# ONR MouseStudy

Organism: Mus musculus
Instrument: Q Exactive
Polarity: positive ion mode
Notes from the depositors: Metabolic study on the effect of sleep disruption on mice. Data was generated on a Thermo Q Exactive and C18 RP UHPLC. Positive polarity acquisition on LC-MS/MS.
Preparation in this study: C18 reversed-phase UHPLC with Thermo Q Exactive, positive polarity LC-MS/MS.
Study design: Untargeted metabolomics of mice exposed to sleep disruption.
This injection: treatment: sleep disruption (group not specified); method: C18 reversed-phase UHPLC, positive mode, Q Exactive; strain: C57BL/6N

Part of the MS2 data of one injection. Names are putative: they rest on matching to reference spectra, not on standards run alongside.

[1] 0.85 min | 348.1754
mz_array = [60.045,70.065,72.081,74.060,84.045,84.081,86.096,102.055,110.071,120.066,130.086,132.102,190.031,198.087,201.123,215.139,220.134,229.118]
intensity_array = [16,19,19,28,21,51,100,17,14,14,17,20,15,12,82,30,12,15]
Likely formula C14H25N3O7 ([M+H]+, ion C14H26N3O7+).
Peaks:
- 60.045 C2H6NO+
- 70.065 C4H8N+
- 72.081 C4H10N+
- 74.060 C3H8NO+
- 84.045 C4H6NO+
- 84.081 C5H10N+
- 86.096 C5H12N+
- 102.055 C4H8NO2+
- 110.071 C5H8N3+
- 120.066 C4H10NO3+
- 130.086 C6H12NO2+
- 132.102 C6H14NO2+
- 198.087 C8H12N3O3+
- 201.123 C9H17N2O3+
- 215.139 C10H19N2O3+
- 220.134 C13H18NO2+
- 229.118 C10H17N2O4+

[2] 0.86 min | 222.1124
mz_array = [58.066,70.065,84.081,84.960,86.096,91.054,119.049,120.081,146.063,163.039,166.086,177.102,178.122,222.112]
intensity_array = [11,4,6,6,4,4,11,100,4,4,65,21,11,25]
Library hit: CCC(=O)NC(Cc1ccccc1)C(=O)O; C12H15NO3; [M+H]+.
Peaks:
- 58.066 C3H8N+
- 70.065 C4H8N+
- 84.081 C5H10N+
- 86.096 C5H12N+
- 91.054 C7H7+ benzyl/tropylium
- 119.049 C8H7O+
- 120.081 C8H10N+ phenylalanine immonium
- 163.039 C9H7O3+ (loss of C3H9N)
- 166.086 C9H12NO2+ (loss of C3H4O)
- 178.122 C11H16NO+ (loss of CO2)
- 222.112 precursor

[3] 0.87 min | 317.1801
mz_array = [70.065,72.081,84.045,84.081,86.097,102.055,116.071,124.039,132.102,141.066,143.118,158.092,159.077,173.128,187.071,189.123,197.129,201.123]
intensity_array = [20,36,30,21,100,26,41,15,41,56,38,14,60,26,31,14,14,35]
Likely formula C13H24N4O5 ([M+H]+, ion C13H25N4O5+).
Candidates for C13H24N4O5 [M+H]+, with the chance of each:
- 5% Gln-Gly-Leu, CC(C)CC(NC(=O)CNC(=O)C(N)CCC(N)=O)C(=O)O
- 5% Gln-Gly-Ile, CCC(C)C(NC(=O)CNC(=O)C(N)CCC(N)=O)C(=O)O
- 90% not listed
Peaks:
- 70.065 C4H8N+
- 72.081 C4H10N+
- 84.045 C4H6NO+
- 84.081 C5H10N+
- 86.097 C5H12N+
- 102.055 C4H8NO2+
- 116.071 C5H10NO2+
- 124.039 C6H6NO2+
- 132.102 C6H14NO2+
- 141.066 C6H9N2O2+
- 143.118 C7H15N2O+
- 158.092 C6H12N3O2+
- 159.077 C6H11N2O3+
- 173.128 C8H17N2O2+
- 187.071 C7H11N2O4+
- 189.123 C8H17N2O3+
- 197.129 C10H17N2O2+
- 201.123 C9H17N2O3+

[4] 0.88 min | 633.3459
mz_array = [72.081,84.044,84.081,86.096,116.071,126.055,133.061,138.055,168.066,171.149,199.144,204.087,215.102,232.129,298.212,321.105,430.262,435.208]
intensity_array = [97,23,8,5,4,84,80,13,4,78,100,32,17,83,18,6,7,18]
Likely formula C27H48N6O11 ([M+H]+, ion C27H49N6O11+). Likely class: Saccharolipids.
Candidates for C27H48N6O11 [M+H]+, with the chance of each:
- 19% CC(=O)NC1C(NC(=O)CC(NC(=O)C(NC(=O)C(NC(=O)C(N)C(C)C)C(C)C)C(C)C)C(=O)O)OC(CO)C(O)C1O (in silico)
- 81% not listed
Peaks:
- 72.081 C4H10N+
- 84.044 C4H6NO+
- 84.081 C5H10N+
- 86.096 C5H12N+
- 116.071 C5H10NO2+
- 126.055 C6H8NO2+
- 133.061 C4H9N2O3+
- 138.055 C7H8NO2+
- 168.066 C8H10NO3+
- 171.149 C9H19N2O+
- 199.144 C10H19N2O2+
- 204.087 C8H14NO5+
- 215.102 C9H15N2O4+
- 232.129 C9H18N3O4+
- 298.212 C15H28N3O3+
- 321.105 C10H17N4O8+
- 435.208 C17H31N4O9+

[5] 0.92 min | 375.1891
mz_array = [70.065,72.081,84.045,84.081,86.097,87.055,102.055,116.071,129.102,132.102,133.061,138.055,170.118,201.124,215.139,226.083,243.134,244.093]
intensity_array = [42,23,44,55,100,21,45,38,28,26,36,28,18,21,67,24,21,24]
Likely formula C15H26N4O7 ([M+H]+, ion C15H27N4O7+).
Peaks:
- 70.065 C4H8N+
- 72.081 C4H10N+
- 84.045 C4H6NO+
- 84.081 C5H10N+
- 86.097 C5H12N+
- 87.055 C3H7N2O+
- 102.055 C4H8NO2+
- 116.071 C5H10NO2+
- 129.102 C6H13N2O+
- 132.102 C6H14NO2+
- 133.061 C4H9N2O3+
- 138.055 C7H8NO2+
- 170.118 C9H16NO2+
- 201.124 C9H17N2O3+
- 215.139 C10H19N2O3+
- 226.083 C9H12N3O4+
- 243.134 C11H19N2O4+
- 244.093 C9H14N3O5+

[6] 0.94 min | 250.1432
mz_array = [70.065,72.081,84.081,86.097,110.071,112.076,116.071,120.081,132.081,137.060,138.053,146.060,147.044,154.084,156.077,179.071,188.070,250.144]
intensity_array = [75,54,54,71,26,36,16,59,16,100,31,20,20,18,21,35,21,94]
Ion formula C14H20NO3+; adduct and structure open.
Peaks:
- 70.065 C4H8N+
- 72.081 C4H10N+
- 84.081 C5H10N+
- 86.097 C5H12N+
- 112.076 C6H10NO+
- 116.071 C5H10NO2+
- 120.081 C8H10N+
- 132.081 C9H10N+
- 137.060 C8H9O2+
- 146.060 C9H8NO+
- 147.044 C9H7O2+
- 179.071 C10H11O3+ (loss of C4H9N)
- 250.144 precursor

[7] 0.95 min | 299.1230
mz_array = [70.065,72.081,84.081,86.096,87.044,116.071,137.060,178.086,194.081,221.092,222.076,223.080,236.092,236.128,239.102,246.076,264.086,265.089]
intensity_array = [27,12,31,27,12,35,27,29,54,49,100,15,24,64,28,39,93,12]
Tentative composition C13H19N2O6+.
Candidates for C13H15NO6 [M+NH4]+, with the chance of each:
- 16% O=C(O)CCc1cc(O)c2n(c1=O)C(C(=O)O)CCC2
- 84% not listed
Peaks:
- 70.065 C4H8N+
- 72.081 C4H10N+
- 84.081 C5H10N+
- 86.096 C5H12N+
- 87.044 C4H7O2+
- 116.071 C5H10NO2+
- 137.060 C8H9O2+
- 178.086 C10H12NO2+
- 194.081 C10H12NO3+
- 221.092 C11H13N2O3+ (loss of C2H6O3)
- 222.076 C11H12NO4+ (loss of C2H7NO2)
- 236.092 C12H14NO4+ (loss of CH5NO2)
- 239.102 C11H15N2O4+ (loss of C2H4O2)
- 246.076 C13H12NO4+ (loss of 2 H2O + NH3)
- 264.086 C13H14NO5+ (loss of H2O + NH3)

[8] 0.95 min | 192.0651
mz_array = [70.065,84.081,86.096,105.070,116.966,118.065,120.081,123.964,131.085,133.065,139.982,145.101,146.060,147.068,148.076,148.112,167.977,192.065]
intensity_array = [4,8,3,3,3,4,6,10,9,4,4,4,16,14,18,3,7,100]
Ion formula C10H10NO3+; adduct and structure open. May be an in-source fragment.
Peaks:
- 105.070 C8H9+ (loss of C2HNO3)
- 118.065 C8H8N+ (loss of C2H2O3)
- 120.081 C8H10N+ (loss of C2O3)
- 133.065 C9H9O+ (loss of CHNO2)
- 146.060 C9H8NO+ (loss of CH2O2)
- 147.068 C9H9NO+•
- 148.076 C9H10NO+ (loss of CO2)
- 192.065 precursor

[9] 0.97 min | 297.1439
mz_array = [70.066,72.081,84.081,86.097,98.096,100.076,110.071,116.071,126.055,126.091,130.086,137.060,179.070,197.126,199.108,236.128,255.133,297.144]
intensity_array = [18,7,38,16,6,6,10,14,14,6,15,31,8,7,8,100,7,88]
Tentative composition C14H21N2O5+.
Peaks:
- 70.066 C4H8N+
- 72.081 C4H10N+
- 84.081 C5H10N+
- 86.097 C5H12N+
- 98.096 C6H12N+
- 100.076 C5H10NO+
- 116.071 C5H10NO2+
- 126.055 C6H8NO2+
- 126.091 C7H12NO+
- 130.086 C6H12NO2+
- 137.060 C8H9O2+
- 179.070 C10H11O3+
- 199.108 C9H15N2O3+ (loss of C5H6O2)
- 236.128 C13H18NO3+ (loss of CH3NO2)
- 255.133 C12H19N2O4+ (loss of C2H2O)
- 297.144 precursor

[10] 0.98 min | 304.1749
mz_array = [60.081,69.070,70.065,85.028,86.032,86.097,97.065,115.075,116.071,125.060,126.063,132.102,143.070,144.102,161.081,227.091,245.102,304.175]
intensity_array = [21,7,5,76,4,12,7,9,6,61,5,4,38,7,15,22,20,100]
Fragments are those of a acylcarnitine. Mass fits CAR 7:1;O2, C14H25NO6, as [M+H]+. The places of the oxygens and of any double bond are not determined.
Peaks:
- 60.081 C3H10N+
- 69.070 C5H9+
- 70.065 C4H8N+
- 85.028 C4H5O2+
- 86.097 C5H12N+
- 97.065 C6H9O+
- 115.075 C6H11O2+
- 116.071 C5H10NO2+
- 125.060 C7H9O2+
- 132.102 C6H14NO2+
- 143.070 C7H11O3+
- 144.102 C7H14NO2+
- 161.081 C7H13O4+
- 227.091 C11H15O5+ (loss of C3H11NO)
- 245.102 C11H17O6+ (loss of C3H9N)
- 304.175 precursor

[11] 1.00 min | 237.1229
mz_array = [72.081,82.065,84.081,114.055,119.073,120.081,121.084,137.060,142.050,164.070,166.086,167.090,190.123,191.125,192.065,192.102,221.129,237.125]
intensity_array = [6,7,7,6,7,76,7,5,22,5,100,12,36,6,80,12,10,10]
Ion formula C12H17N2O3+; adduct and structure open. Likely class: Carboxylic acids and derivatives.
Candidates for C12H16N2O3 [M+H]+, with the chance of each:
- 29% Ala-phe, CC(N)C(=O)NC(Cc1ccccc1)C(=O)O
- 8% 2-(ethylcarbamoylamino)-3-phenylpropanoic acid, CCNC(=O)NC(Cc1ccccc1)C(=O)O
- 3% beta-Ala-Phe, NCCC(=O)NC(Cc1ccccc1)C(=O)O
- 60% not listed
Peaks:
- 72.081 C4H10N+
- 82.065 C5H8N+
- 84.081 C5H10N+
- 114.055 C5H8NO2+
- 120.081 C8H10N+
- 137.060 C8H9O2+
- 142.050 C6H8NO3+ (loss of C6H9N)
- 164.070 C9H10NO2+ (loss of C3H7NO)
- 166.086 C9H12NO2+ (loss of C3H5NO)
- 192.065 C10H10NO3+ (loss of C2H7N)
- 192.102 C11H14NO2+ (loss of CH3NO)
- 237.125 precursor

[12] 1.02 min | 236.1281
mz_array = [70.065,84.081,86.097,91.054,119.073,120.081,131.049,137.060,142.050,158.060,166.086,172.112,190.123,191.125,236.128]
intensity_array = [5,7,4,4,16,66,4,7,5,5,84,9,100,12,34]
Ion formula C13H18NO3+; adduct and structure open. Likely class: Carboxylic acids and derivatives.
Peaks:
- 70.065 C4H8N+
- 84.081 C5H10N+
- 86.097 C5H12N+
- 91.054 C7H7+
- 119.073 C8H9N+•
- 120.081 C8H10N+
- 131.049 C9H7O+
- 137.060 C8H9O2+ (loss of C5H9NO)
- 142.050 C6H8NO3+ (loss of C7H10)
- 158.060 C10H8NO+ (loss of C3H10O2)
- 166.086 C9H12NO2+ (loss of C4H6O)
- 172.112 C12H14N+ (loss of CH2O2 + H2O)
- 190.123 C12H16NO+ (loss of CH2O2)
- 236.128 precursor

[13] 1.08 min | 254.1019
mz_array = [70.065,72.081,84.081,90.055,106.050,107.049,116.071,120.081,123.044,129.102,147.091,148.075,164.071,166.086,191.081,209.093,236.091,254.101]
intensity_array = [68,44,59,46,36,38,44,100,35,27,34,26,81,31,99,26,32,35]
Likely formula C12H15NO5 ([M+H]+, ion C12H16NO5+).
Candidates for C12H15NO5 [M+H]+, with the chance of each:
- 14% O=C(CCc1ccc(O)cc1)NC(CO)C(=O)O (in silico)
- 5% N-Lactoyl-tyrosine (N-Lac-Tyr), CC(O)C(=O)NC(Cc1ccc(O)cc1)C(=O)O
- 4% O=C(CCc1ccccc1O)NC(CO)C(=O)O
- 77% not listed
Peaks:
- 70.065 C4H8N+
- 72.081 C4H10N+
- 84.081 C5H10N+
- 90.055 C3H8NO2+
- 106.050 C3H8NO3+
- 107.049 C7H7O+
- 116.071 C5H10NO2+
- 120.081 C8H10N+
- 123.044 C7H7O2+
- 148.075 C9H10NO+
- 164.071 C9H10NO2+ (loss of C3H6O3)
- 166.086 C9H12NO2+ (loss of C3H4O3)
- 236.091 C12H14NO4+ (loss of H2O)
- 254.101 precursor

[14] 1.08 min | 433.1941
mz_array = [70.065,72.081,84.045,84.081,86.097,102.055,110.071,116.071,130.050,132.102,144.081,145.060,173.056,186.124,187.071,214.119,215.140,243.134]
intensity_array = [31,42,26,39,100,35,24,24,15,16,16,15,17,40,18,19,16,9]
Likely formula C17H28N4O9 ([M+H]+, ion C17H29N4O9+).
Peaks:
- 70.065 C4H8N+
- 72.081 C4H10N+
- 84.045 C4H6NO+
- 84.081 C5H10N+
- 86.097 C5H12N+
- 102.055 C4H8NO2+
- 110.071 C5H8N3+
- 116.071 C5H10NO2+
- 130.050 C5H8NO3+
- 132.102 C6H14NO2+
- 144.081 C10H10N+
- 145.060 C5H9N2O3+
- 173.056 C6H9N2O4+
- 186.124 C8H16N3O2+
- 187.071 C7H11N2O4+
- 214.119 C9H16N3O3+
- 215.140 C10H19N2O3+
- 243.134 C11H19N2O4+

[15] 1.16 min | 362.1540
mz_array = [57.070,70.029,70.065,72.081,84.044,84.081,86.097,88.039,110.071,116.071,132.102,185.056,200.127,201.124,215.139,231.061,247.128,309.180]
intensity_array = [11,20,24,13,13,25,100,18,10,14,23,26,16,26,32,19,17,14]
Likely formula C14H23N3O8 ([M+H]+, ion C14H24N3O8+).
Candidates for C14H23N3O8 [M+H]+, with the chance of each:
- 10% Asp-Asp-Leu, CC(C)CC(NC(=O)C(CC(=O)O)NC(=O)C(N)CC(=O)O)C(=O)O
- 10% Asp-Asp-Ile, CCC(C)C(NC(=O)C(CC(=O)O)NC(=O)C(N)CC(=O)O)C(=O)O
- 80% not listed
Peaks:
- 57.070 C4H9+
- 70.029 C3H4NO+
- 70.065 C4H8N+
- 72.081 C4H10N+
- 84.044 C4H6NO+
- 84.081 C5H10N+
- 86.097 C5H12N+
- 88.039 C3H6NO2+
- 110.071 C5H8N3+
- 116.071 C5H10NO2+
- 132.102 C6H14NO2+
- 185.056 C7H9N2O4+
- 200.127 C10H18NO3+
- 201.124 C9H17N2O3+
- 215.139 C10H19N2O3+
- 231.061 C8H11N2O6+
- 247.128 C10H19N2O5+

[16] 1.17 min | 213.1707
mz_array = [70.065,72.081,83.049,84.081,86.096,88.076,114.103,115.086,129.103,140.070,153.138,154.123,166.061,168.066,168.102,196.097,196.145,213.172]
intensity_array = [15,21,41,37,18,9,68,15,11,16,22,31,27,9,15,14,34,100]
Likely formula C10H20N4O ([M+H]+, ion C10H21N4O+).
Candidates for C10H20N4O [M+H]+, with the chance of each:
- 4% CC(C)=CC(=O)NCCCCNC(=N)N (in silico)
- 3% CC=C(C)C(=O)NCCCCNC(=N)N (in silico)
- 3% CCC=CC(=O)NCCCCNC(=N)N (in silico)
- 90% not listed
Peaks:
- 70.065 C4H8N+
- 72.081 C4H10N+
- 83.049 C5H7O+
- 84.081 C5H10N+
- 86.096 C5H12N+
- 88.076 C4H10NO+
- 114.103 C5H12N3+ (loss of C5H9NO)
- 115.086 C5H11N2O+ (loss of C5H10N2)
- 129.103 C6H13N2O+ (loss of C4H8N2)
- 153.138 C9H17N2+ (loss of CH4N2O)
- 154.123 C9H16NO+ (loss of CH5N3)
- 196.145 C10H18N3O+ (loss of NH3)
- 213.172 precursor

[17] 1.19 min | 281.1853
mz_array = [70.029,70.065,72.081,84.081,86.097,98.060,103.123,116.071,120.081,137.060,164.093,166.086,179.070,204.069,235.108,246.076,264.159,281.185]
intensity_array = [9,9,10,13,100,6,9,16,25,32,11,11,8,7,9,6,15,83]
Likely formula C15H24N2O3 ([M+H]+, ion C15H25N2O3+).
Candidates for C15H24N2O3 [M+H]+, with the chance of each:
- 19% COc1cc(CCC(=O)NCCCCCN)ccc1O (in silico)
- 81% not listed
Peaks:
- 70.029 C3H4NO+
- 70.065 C4H8N+
- 72.081 C4H10N+
- 84.081 C5H10N+
- 86.097 C5H12N+
- 98.060 C5H8NO+
- 103.123 C5H15N2+
- 116.071 C5H10NO2+
- 120.081 C8H10N+
- 137.060 C8H9O2+
- 164.093 C9H12N2O+•
- 166.086 C9H12NO2+
- 179.070 C10H11O3+
- 264.159 C15H22NO3+ (loss of NH3)
- 281.185 precursor

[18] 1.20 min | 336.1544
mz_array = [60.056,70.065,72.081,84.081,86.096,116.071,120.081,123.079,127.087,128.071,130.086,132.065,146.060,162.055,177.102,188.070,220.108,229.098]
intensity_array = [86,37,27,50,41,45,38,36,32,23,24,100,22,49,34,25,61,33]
Likely formula C16H21N3O5 ([M+H]+, ion C16H22N3O5+).
Candidates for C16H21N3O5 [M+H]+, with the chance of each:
- 7% NCC(=O)NC(Cc1ccccc1)C(=O)N1CC(O)CC1C(=O)O (in silico)
- 5% NC(Cc1ccccc1)C(=O)NCC(=O)N1CC(O)CC1C(=O)O (in silico)
- 88% not listed
Peaks:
- 70.065 C4H8N+
- 72.081 C4H10N+
- 84.081 C5H10N+
- 86.096 C5H12N+
- 116.071 C5H10NO2+
- 120.081 C8H10N+
- 123.079 C6H9N3+•
- 127.087 C6H11N2O+
- 128.071 C6H10NO2+
- 130.086 C6H12NO2+
- 132.065 C5H10NO3+
- 146.060 C9H8NO+
- 162.055 C9H8NO2+
- 177.102 C10H13N2O+
- 188.070 C11H10NO2+
- 220.108 C11H14N3O2+
- 229.098 C13H13N2O2+

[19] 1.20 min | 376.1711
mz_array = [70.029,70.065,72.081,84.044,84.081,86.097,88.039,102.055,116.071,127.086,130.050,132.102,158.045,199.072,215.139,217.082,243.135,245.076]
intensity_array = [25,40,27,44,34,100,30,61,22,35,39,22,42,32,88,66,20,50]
Likely formula C15H25N3O8 ([M+H]+, ion C15H26N3O8+).
Peaks:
- 70.029 C3H4NO+
- 70.065 C4H8N+
- 72.081 C4H10N+
- 84.044 C4H6NO+
- 84.081 C5H10N+
- 86.097 C5H12N+
- 88.039 C3H6NO2+
- 102.055 C4H8NO2+
- 116.071 C5H10NO2+
- 127.086 C6H11N2O+
- 130.050 C5H8NO3+
- 132.102 C6H14NO2+
- 158.045 C6H8NO4+
- 199.072 C8H11N2O4+
- 215.139 C10H19N2O3+
- 217.082 C8H13N2O5+
- 243.135 C11H19N2O4+
- 245.076 C9H13N2O6+

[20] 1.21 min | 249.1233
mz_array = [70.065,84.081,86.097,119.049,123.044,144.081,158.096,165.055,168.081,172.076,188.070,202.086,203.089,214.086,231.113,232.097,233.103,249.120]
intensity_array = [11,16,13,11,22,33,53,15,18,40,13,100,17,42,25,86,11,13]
Ion formula C13H17N2O3+; adduct and structure open.
Peaks:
- 70.065 C4H8N+
- 84.081 C5H10N+
- 86.097 C5H12N+
- 119.049 C8H7O+
- 123.044 C7H7O2+
- 144.081 C10H10N+
- 158.096 C11H12N+ (loss of C2H5NO3)
- 165.055 C9H9O3+ (loss of C4H8N2)
- 168.081 C12H10N+ (loss of CH7NO3)
- 172.076 C11H10NO+ (loss of C2H7NO2)
- 188.070 C11H10NO2+ (loss of C2H7NO)
- 202.086 C12H12NO2+ (loss of CH5NO)
- 214.086 C13H12NO2+ (loss of H2O + NH3)
- 231.113 C13H15N2O2+ (loss of H2O)
- 232.097 C13H14NO3+ (loss of NH3)
- 249.120 precursor

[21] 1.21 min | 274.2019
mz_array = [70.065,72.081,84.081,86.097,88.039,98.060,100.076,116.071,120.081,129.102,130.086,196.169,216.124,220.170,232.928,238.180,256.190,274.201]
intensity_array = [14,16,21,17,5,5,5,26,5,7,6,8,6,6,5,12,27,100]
Likely formula C14H27NO4 ([M+H]+, ion C14H28NO4+).
Peaks:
- 70.065 C4H8N+
- 72.081 C4H10N+
- 84.081 C5H10N+
- 86.097 C5H12N+
- 88.039 C3H6NO2+
- 98.060 C5H8NO+
- 100.076 C5H10NO+
- 116.071 C5H10NO2+
- 120.081 C8H10N+
- 130.086 C6H12NO2+
- 196.169 C12H22NO+ (loss of C2H6O3)
- 216.124 C10H18NO4+ (loss of C4H10)
- 220.170 C14H22NO+ (loss of 3 H2O)
- 238.180 C14H24NO2+ (loss of 2 H2O)
- 256.190 C14H26NO3+ (loss of H2O)
- 274.201 precursor

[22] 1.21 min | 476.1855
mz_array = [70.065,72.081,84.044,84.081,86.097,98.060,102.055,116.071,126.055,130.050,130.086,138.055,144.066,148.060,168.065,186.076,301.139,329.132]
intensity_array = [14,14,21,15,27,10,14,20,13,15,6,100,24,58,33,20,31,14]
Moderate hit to (anNAM)-Ae, CC(=O)NC1C2OCC(O2)C(O)C1OC(C)C(=O)NC(C)C(=O)NC(CCC(=O)O)C(=O)O; C19H29N3O11 as [M+H]+. The formula is firmer than the structure.
Peaks:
- 84.081 C5H10N+
- 98.060 C5H8NO+
- 102.055 C4H8NO2+
- 116.071 C5H10NO2+
- 126.055 C6H8NO2+
- 130.050 C5H8NO3+
- 138.055 C7H8NO2+
- 144.066 C6H10NO3+
- 148.060 C5H10NO4+
- 168.065 C8H10NO3+
- 186.076 C8H12NO4+
- 301.139 C13H21N2O6+

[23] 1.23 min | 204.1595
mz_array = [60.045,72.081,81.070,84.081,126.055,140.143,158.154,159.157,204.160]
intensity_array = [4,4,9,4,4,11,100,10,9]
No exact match. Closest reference: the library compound, CC(C)CC(NCC(O)C(O)CO)C(=O)O ([M+H]+ 236.1492), shifted by -31.9898 (-O2). Formula C10H21NO3, [M+H]+. Suggests two oxygens fewer. The scaffold is a hypothesis.
Peaks:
- 72.081 C4H10N+
- 140.143 C9H18N+ (loss of CH2O2 + H2O)
- 158.154 C9H20NO+ (loss of CH2O2)
- 204.160 precursor

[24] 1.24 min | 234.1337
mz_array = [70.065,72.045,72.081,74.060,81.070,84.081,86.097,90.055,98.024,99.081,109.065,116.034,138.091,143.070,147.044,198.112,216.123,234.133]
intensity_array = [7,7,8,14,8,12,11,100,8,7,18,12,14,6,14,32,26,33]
Likely formula C10H19NO5 ([M+H]+, ion C10H20NO5+).
Candidates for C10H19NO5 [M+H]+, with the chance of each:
- 20% CC(O)C(C)(C)C(O)C(=O)NCCC(=O)O
- 10% CCC(C)(CO)C(O)C(=O)NCCC(=O)O (in silico)
- 3% CC(C)(CCO)C(O)C(=O)NCCC(=O)O
- 67% not listed
Peaks:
- 70.065 C4H8N+
- 72.045 C3H6NO+
- 72.081 C4H10N+
- 74.060 C3H8NO+
- 81.070 C6H9+
- 84.081 C5H10N+
- 86.097 C5H12N+
- 90.055 C3H8NO2+
- 98.024 C4H4NO2+
- 99.081 C6H11O+
- 109.065 C7H9O+
- 116.034 C4H6NO3+
- 138.091 C8H12NO+ (loss of C2H8O4)
- 143.070 C7H11O3+ (loss of C3H9NO2)
- 198.112 C10H16NO3+ (loss of 2 H2O)
- 216.123 C10H18NO4+ (loss of H2O)
- 234.133 precursor

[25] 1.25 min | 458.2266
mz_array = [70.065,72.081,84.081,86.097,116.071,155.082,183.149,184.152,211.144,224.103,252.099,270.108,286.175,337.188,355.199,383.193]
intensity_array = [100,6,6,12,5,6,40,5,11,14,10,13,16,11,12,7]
Likely formula C19H31N5O8 ([M+H]+, ion C19H32N5O8+). Likely class: Polypeptides.
Peaks:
- 70.065 C4H8N+
- 72.081 C4H10N+
- 84.081 C5H10N+
- 86.097 C5H12N+
- 116.071 C5H10NO2+
- 155.082 C7H11N2O2+
- 183.149 C10H19N2O+
- 211.144 C11H19N2O2+
- 224.103 C10H14N3O3+
- 252.099 C11H14N3O4+
- 270.108 C11H16N3O5+
- 286.175 C13H24N3O4+
- 337.188 C16H25N4O4+
- 383.193 C17H27N4O6+ (loss of C2H5NO2)

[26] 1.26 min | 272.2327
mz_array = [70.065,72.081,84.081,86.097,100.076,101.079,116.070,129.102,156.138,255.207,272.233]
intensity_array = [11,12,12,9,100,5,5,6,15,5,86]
Likely formula C14H29N3O2 ([M+H]+, ion C14H30N3O2+).
Peaks:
- 70.065 C4H8N+
- 72.081 C4H10N+
- 84.081 C5H10N+
- 86.097 C5H12N+
- 100.076 C5H10NO+
- 116.070 C5H10NO2+
- 129.102 C6H13N2O+
- 156.138 C9H18NO+
- 255.207 C14H27N2O2+ (loss of NH3)
- 272.233 precursor

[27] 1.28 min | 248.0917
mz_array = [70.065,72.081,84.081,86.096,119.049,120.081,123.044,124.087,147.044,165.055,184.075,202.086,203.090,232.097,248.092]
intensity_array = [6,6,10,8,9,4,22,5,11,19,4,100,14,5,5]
Likely formula C13H13NO4 ([M+H]+, ion C13H14NO4+).
Candidates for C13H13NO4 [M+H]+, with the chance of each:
- 40% 2-(but-2-ynoylamino)-3-(4-hydroxyphenyl)propanoic acid, CC#CC(=O)NC(Cc1ccc(O)cc1)C(=O)O
- 60% not listed
Peaks:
- 70.065 C4H8N+
- 84.081 C5H10N+
- 119.049 C8H7O+
- 120.081 C8H10N+
- 123.044 C7H7O2+
- 147.044 C9H7O2+
- 165.055 C9H9O3+ (loss of C4H5NO)
- 184.075 C12H10NO+ (loss of CH2O2 + H2O)
- 202.086 C12H12NO2+ (loss of CH2O2)
- 248.092 precursor

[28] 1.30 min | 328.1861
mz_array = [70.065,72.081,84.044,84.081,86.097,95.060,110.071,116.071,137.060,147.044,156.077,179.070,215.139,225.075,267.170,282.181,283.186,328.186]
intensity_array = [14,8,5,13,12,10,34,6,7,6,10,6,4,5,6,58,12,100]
Likely formula C15H25N3O5 ([M+H]+, ion C15H26N3O5+).
Candidates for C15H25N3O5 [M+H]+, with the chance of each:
- 11% O=C(CCCCCCC(O)CO)NC(Cc1cnc[nH]1)C(=O)O (in silico)
- 89% not listed
Peaks:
- 70.065 C4H8N+
- 72.081 C4H10N+
- 84.044 C4H6NO+
- 84.081 C5H10N+
- 86.097 C5H12N+
- 95.060 C5H7N2+
- 110.071 C5H8N3+
- 116.071 C5H10NO2+
- 137.060 C8H9O2+
- 147.044 C9H7O2+
- 156.077 C6H10N3O2+
- 179.070 C10H11O3+
- 215.139 C10H19N2O3+
- 225.075 C11H13O5+
- 267.170 C14H23N2O3+ (loss of CH3NO2)
- 282.181 C14H24N3O3+ (loss of CH2O2)
- 328.186 precursor

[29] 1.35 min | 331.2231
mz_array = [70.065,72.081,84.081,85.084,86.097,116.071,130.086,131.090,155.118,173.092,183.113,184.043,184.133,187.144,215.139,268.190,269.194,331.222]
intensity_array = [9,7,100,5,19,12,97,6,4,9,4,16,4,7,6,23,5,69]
Likely formula C16H30N2O5 ([M+H]+, ion C16H31N2O5+).
Candidates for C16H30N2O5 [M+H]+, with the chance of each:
- 12% NC(CCCCNC(=O)CCCCCCCCC(=O)O)C(=O)O (in silico)
- 7% NCCCCC(NC(=O)CCCCCCCCC(=O)O)C(=O)O (in silico)
- 81% not listed
Peaks:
- 70.065 C4H8N+
- 72.081 C4H10N+
- 84.081 C5H10N+
- 86.097 C5H12N+
- 116.071 C5H10NO2+
- 130.086 C6H12NO2+
- 155.118 C8H15N2O+
- 173.092 C7H13N2O3+
- 183.113 C9H15N2O2+
- 184.133 C10H18NO2+
- 187.144 C9H19N2O2+
- 215.139 C10H19N2O3+
- 268.190 C15H26NO3+ (loss of CH5NO2)
- 331.222 precursor
